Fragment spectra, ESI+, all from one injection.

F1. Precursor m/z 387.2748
- 81.0778[17]
- 98.1008[17]
- 114.0415[19]
- 137.0113[18]
- 163.0370[24]
- 169.0192[19]
- 178.1249[318] C11H16NO+
- 179.1264[22]
- 201.9594[22]
- 203.0416[20]
- 205.1350[999] C12H17N2O+
- 206.1390[148]
- 207.1399[21]
- 282.1976[24]
Ion formula C20H36N4NaO2+; adduct and structure open. Confidence 0.98. It comes off at 164 s.

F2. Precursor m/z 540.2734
- 76.0289[110]
- 84.0515[97]
- 116.0198[49]
- 130.0548[25]
- 142.0379[32]
- 162.0273[54]
- 179.0523[58]
- 217.1626[300] C12H25OS+
- 218.1651[41]
- 233.1935[999] C13H29OS+
- 234.1979[172]
- 235.2038[27]
- 308.0987[35]
- 507.5006[44]
C26H42N3O7S+; most likely C26H41N3O7S as [M+H]+. No structure assigned. Likely class: Carboxylic acids and derivatives. Confidence 0.90. It comes off at 172 s.

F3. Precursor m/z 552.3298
- 84.0867[45]
- 86.1041[442]
- 87.1088[50]
- 98.9904[70]
- 104.1119[174]
- 125.0047[300]
- 131.0887[45]
- 184.0780[999] C12H10NO+
- 185.0803[61]
- 251.1422[41]
- 367.3766[44]
- 409.2550[41] C23H38O4P+
- 550.3125[70]
- 552.3301[109] C26H51NO9P+ precursor
Ion formula C26H51NO9P+; adduct and structure open. Likely class: Glycerophospholipids. Confidence 0.93. It comes off at 174 s.

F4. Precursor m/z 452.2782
- 79.0612[270]
- 81.0779[163]
- 83.0893[206]
- 86.1018[285]
- 121.1080[215]
- 124.0235[171]
- 125.0058[337]
- 155.0201[157]
- 184.0806[264]
- 280.2643[215] C18H34NO+
- 311.2594[999] C19H35O3+
- 312.2609[290]
- 376.2574[302]
- 432.2188[160]
Level 3: LPE 16:1 | C21H42NO7P | [M+H]+. It comes off at 202 s.

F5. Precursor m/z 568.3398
- 79.0622[21]
- 86.1036[452]
- 87.1076[29]
- 91.0594[20]
- 98.9907[65]
- 104.1136[256]
- 105.0765[17]
- 105.1173[19]
- 125.0055[382]
- 184.0779[999] C12H10NO+
- 185.0808[62]
- 507.2514[23]
- 550.3306[20] C30H49NO6P+ (H2O lost)
- 568.3407[197] C30H51NO7P+ precursor
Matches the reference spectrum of LPC 22:6: C30H50NO7P, ion [M+H]+. (lysophosphatidylcholine). It comes off at 205 s.

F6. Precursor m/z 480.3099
- 79.0623[88]
- 81.0770[124]
- 86.1044[554]
- 95.0929[227]
- 97.1085[100]
- 98.9911[320]
- 104.1123[226]
- 125.0052[309]
- 184.0799[126]
- 308.2958[238] C20H38NO+
- 310.3127[151] C20H40NO+
- 339.2932[455] C21H39O3+
- 341.3078[999] C21H41O3+
- 342.3147[116]
Level 3: LPE 18:1 | C23H46NO7P | [M+H]+. It comes off at 220 s.

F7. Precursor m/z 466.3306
- 79.0651[75]
- 83.0923[108]
- 84.0877[131]
- 98.9909[265]
- 104.1145[90]
- 125.0042[132]
- 292.3018[96] C20H38N+
- 294.3180[999] C20H40N+
- 295.3239[283]
- 312.3317[101]
- 313.3335[77]
- 448.3233[132] C23H47NO5P+ (H2O lost)
- 463.3057[85]
- 464.3123[175]
Ion formula C23H49NO6P+; adduct and structure open. Likely class: Glycerophospholipids. Confidence 0.96. It comes off at 230 s.

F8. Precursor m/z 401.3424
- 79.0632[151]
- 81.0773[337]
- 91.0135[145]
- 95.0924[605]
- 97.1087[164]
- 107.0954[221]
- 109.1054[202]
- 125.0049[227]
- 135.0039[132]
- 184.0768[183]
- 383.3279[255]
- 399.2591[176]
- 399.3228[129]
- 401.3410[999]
Unassigned. It comes off at 267 s.

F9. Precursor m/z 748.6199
- 81.0774[11]
- 86.1032[193]
- 87.1085[10]
- 104.1133[19]
- 125.0051[167]
- 184.0777[999] C12H10NO+
- 185.0815[87]
- 746.6133[17]
- 748.6251[24] C42H87NO7P+ precursor
[M+H]+ of PC O-34:0, C42H86NO7P. Confidence 0.94. It comes off at 280 s.

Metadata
Organism: Mus musculus
Acquired on: impact
This injection: time: 8 weeks post-infection; material: ear tissue, lesion site or matched center; extract: aqueous (50% methanol); treatment: uninfected control
Data set: Leishmania major ear infection Apr 2017
